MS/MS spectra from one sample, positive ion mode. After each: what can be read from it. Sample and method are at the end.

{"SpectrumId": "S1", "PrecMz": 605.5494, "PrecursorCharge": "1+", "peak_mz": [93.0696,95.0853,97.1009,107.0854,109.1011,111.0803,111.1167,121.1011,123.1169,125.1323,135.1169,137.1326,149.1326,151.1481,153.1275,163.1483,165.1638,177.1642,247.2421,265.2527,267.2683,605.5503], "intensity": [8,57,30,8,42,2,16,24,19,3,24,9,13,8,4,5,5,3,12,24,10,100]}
Fragment formulas: 265.2527 C18H33O+, 135.1169 C10H15+, 121.1011 C9H13+, 109.1011 C8H13+, 97.1009 C7H13+, 95.0853 C7H11+. Ion C39H73O4+, likely [M+H-H2O]+ of C39H74O5; structure open. Likely class: Glycerolipids. Observed at 3311 s.

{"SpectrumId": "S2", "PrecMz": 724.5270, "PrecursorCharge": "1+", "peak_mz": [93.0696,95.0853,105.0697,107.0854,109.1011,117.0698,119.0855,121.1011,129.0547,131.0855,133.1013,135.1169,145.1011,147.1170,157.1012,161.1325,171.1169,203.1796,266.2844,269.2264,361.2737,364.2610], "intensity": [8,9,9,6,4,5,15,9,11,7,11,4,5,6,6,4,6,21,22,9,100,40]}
The ion is C41H75NO7P+. Likely class: Glycerophospholipids. Observed at 3330 s.

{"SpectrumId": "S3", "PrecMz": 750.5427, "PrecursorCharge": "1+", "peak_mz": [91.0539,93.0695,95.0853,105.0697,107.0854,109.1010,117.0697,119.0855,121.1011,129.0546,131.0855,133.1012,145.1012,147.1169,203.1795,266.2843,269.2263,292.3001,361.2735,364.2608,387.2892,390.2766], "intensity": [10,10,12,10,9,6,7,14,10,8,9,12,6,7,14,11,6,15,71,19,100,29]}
The ion is C43H77NO7P+. Likely class: Glycerophospholipids. Observed at 3362 s.

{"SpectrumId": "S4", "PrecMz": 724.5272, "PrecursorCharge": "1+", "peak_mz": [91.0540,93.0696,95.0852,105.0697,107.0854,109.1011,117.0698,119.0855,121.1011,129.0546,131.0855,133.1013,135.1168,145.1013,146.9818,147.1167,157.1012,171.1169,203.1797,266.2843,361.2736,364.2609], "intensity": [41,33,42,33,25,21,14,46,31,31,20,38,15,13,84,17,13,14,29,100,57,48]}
The ion is C41H75NO7P+. Likely class: Glycerophospholipids. Observed at 3398 s.

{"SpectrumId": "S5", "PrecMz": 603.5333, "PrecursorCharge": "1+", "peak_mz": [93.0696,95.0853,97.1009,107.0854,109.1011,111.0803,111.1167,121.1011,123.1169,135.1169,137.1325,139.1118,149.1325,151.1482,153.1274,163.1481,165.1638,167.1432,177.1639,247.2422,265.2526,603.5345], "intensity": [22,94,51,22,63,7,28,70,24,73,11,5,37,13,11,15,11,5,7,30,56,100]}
Ion C39H71O4+, likely [M+H-H2O]+ of C39H72O5; structure open. Likely class: Glycerolipids. Observed at 3407 s.

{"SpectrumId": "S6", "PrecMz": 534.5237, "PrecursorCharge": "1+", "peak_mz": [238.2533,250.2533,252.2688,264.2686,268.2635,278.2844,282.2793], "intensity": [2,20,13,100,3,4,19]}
Level 3: Cer 18:1;O2/17:0 | C35H69NO3 | [M+H-H2O]+. Observed at 3443 s.

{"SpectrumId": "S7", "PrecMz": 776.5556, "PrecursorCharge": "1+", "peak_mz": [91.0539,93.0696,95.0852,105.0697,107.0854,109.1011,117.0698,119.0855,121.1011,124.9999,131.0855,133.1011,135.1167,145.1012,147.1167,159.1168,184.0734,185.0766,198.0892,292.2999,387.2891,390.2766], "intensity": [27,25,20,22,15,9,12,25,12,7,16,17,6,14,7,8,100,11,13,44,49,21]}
The ion is C45H79NO7P+. Likely class: Glycerophospholipids. Observed at 3449 s.

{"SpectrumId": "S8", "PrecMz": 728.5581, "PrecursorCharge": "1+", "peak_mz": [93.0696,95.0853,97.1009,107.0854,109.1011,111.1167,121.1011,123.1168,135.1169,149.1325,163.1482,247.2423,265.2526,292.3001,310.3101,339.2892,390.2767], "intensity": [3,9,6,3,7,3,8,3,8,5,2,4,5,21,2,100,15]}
Fragments: 390.2767 C20H41NO4P+, 339.2892 C21H39O3+, 292.3001 C20H38N+, 135.1169 C10H15+, 121.1011 C9H13+, 95.0853 C7H11+. Ion C41H79NO7P+, likely [M+H]+ of C41H78NO7P; structure open. Likely class: Glycerophospholipids. Observed at 3506 s.

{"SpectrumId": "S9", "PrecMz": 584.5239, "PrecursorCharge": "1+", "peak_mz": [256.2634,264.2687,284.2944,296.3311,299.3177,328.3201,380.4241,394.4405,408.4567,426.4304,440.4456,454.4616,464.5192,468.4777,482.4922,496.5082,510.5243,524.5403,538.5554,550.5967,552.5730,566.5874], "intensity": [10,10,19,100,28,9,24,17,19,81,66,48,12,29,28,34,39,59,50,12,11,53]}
Peaks explained: 426.4304 C27H56NO2+, 296.3311 C20H42N+. The ion is C35H70NO5+. Likely class: Glycerolipids. Observed at 3507 s.

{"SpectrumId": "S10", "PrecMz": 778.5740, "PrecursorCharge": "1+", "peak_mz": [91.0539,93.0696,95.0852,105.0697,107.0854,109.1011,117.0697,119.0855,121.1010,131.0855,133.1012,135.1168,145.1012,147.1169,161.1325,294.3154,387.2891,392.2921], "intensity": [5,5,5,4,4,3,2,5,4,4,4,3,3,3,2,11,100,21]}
Main product ions: 392.2921 C20H43NO4P+, 387.2891 C25H39O3+, 294.3154 C20H40N+. The ion is C45H81NO7P+. Likely class: Glycerophospholipids. Observed at 3538 s.

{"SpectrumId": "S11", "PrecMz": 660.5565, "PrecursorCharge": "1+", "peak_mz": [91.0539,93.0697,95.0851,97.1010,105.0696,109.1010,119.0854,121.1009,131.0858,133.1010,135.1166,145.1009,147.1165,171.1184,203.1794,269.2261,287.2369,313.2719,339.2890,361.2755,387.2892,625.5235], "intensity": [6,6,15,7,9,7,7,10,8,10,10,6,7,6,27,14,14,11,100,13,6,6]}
Fragment formulas: 339.2890 C21H39O3+, 203.1794 C15H23+, 95.0851 C7H11+. Ion formula probably C41H74NO5+. Observed at 3553 s.

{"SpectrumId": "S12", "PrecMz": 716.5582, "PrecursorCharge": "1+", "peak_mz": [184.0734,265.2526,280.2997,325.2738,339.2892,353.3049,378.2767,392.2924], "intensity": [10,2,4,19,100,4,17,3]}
Ion C40H79NO7P+, likely [M+H]+ of C40H78NO7P; structure open. Likely class: Glycerophospholipids. Observed at 3594 s.

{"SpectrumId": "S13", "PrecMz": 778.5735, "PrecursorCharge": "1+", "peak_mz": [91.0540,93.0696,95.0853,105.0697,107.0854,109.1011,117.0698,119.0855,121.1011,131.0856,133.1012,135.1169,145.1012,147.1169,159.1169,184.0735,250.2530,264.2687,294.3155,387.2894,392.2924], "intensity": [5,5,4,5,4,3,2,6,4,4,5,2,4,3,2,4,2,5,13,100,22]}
The ion is C45H81NO7P+. Likely class: Glycerophospholipids. Observed at 3604 s.

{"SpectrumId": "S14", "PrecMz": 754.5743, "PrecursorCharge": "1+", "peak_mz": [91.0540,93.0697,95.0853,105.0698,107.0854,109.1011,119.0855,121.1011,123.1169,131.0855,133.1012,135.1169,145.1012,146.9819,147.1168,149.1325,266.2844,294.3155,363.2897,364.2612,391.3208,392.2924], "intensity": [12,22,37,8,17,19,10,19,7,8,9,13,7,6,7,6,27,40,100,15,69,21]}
The ion is C43H81NO7P+. Likely class: Glycerophospholipids. Observed at 3606 s.

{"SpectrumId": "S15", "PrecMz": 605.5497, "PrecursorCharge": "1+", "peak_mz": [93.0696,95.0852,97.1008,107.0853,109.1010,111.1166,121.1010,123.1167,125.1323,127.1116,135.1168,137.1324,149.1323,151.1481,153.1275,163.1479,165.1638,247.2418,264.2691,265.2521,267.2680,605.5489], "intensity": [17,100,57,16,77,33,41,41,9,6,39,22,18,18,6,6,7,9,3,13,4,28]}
Ion C39H73O4+, likely [M+H-H2O]+ of C39H74O5; structure open. Likely class: Glycerolipids. Observed at 3627 s.

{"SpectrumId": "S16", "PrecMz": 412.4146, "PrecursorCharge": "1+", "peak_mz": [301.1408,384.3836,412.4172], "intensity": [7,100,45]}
The ion is C26H54NO2+. Observed at 3649 s.

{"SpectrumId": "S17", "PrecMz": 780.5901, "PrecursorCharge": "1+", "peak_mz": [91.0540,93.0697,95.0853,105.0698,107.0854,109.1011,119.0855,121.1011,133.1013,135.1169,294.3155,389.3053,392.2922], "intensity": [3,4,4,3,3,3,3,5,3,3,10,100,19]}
The ion is C45H83NO7P+. Likely class: Glycerophospholipids. Observed at 3651 s.

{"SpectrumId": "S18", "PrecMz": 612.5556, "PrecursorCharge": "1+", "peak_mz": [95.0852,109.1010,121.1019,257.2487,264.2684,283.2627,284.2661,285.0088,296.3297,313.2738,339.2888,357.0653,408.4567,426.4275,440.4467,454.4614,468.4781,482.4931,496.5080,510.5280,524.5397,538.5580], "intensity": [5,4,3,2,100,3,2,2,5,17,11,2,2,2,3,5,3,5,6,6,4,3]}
The ion is C37H74NO5+. Likely class: Glycerolipids. Observed at 3666 s.

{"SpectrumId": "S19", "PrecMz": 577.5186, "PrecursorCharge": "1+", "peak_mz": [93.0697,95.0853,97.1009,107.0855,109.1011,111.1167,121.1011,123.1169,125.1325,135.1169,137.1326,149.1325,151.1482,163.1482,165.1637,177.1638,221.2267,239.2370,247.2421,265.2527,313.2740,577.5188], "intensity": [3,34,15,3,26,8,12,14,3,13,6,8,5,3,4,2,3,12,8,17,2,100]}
The ion is C37H69O4+. Likely class: Glycerolipids. Observed at 3670 s.

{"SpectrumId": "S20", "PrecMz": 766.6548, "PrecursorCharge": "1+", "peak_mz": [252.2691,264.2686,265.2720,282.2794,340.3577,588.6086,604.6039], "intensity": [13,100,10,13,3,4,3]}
Peaks explained: 588.6086 C40H78NO+, 282.2794 C18H36NO+, 264.2686 C18H34N+, 252.2691 C17H34N+. Ion C46H88NO7+, likely [M+H-H2O]+ of C46H89NO8; structure open. Likely class: Sphingolipids. Observed at 3674 s.

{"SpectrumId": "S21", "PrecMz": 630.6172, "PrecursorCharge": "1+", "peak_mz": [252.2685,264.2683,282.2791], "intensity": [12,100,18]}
Fragments are those of a ceramide. Mass fits Cer 18:1;O2/24:1, C42H81NO3, as [M+H-H2O]+. Double-bond positions are not determined. Observed at 3677 s.

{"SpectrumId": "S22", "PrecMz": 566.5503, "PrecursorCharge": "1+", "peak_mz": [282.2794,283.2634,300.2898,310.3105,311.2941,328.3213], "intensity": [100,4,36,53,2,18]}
Ion C36H72NO3+, likely [M+H]+ of C36H71NO3; structure open. Likely class: Fatty Acyls. Observed at 3702 s.
Possible structures for C36H71NO3 [M+H]+ (probability): N-hexadecanoyl-N-(2-hydroxyethyl)octadecanamide, CCCCCCCCCCCCCCCCCC(=O)N(CCO)C(=O)CCCCCCCCCCCCCCC, p=0.06; CCCCCCCCCCCCCCCCCC(=O)NCCOC(=O)CCCCCCCCCCCCCCC (in silico), p=0.03; CCCCCCCCCCCCCCCCCC(=O)OCCNC(=O)CCCCCCCCCCCCCCC (in silico), p=0.03; something else, p=0.88

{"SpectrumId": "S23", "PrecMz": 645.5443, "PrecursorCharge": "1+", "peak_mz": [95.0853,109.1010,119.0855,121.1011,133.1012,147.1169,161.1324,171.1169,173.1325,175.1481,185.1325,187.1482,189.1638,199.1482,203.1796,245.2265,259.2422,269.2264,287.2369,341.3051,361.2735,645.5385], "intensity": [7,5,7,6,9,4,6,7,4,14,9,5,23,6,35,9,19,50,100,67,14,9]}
Assigned ions: 341.3051 C21H41O3+, 287.2369 C20H31O+, 269.2264 C20H29+. Ion C41H73O5+, likely [M+H]+ of C41H72O5; structure open. Likely class: Glycerolipids. Observed at 3702 s.

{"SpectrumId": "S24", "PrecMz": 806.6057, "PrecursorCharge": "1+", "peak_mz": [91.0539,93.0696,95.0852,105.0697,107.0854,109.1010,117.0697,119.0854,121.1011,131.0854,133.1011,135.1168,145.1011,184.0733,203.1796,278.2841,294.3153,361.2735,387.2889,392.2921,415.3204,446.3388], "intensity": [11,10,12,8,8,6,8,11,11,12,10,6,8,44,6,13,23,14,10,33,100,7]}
The ion is C47H85NO7P+. Likely class: Glycerophospholipids. Observed at 3714 s.

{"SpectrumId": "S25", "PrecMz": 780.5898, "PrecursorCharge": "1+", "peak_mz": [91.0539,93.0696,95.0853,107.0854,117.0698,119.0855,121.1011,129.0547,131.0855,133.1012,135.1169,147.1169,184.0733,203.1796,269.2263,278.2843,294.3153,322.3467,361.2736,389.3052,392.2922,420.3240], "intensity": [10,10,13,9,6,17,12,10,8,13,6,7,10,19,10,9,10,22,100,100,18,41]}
The ion is C45H83NO7P+. Likely class: Glycerophospholipids. Observed at 3719 s.

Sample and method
Organism or sample type: Homo sapiens
MS platform: LTQ Orbitrap Velos
Run details: material: primary lung fibroblasts; method: lipidomics LC-MS/MS, positive mode, HSS T3, LTQ Orbitrap Velos; treatment: icMERS-CoV infection; time: 24 h
Study: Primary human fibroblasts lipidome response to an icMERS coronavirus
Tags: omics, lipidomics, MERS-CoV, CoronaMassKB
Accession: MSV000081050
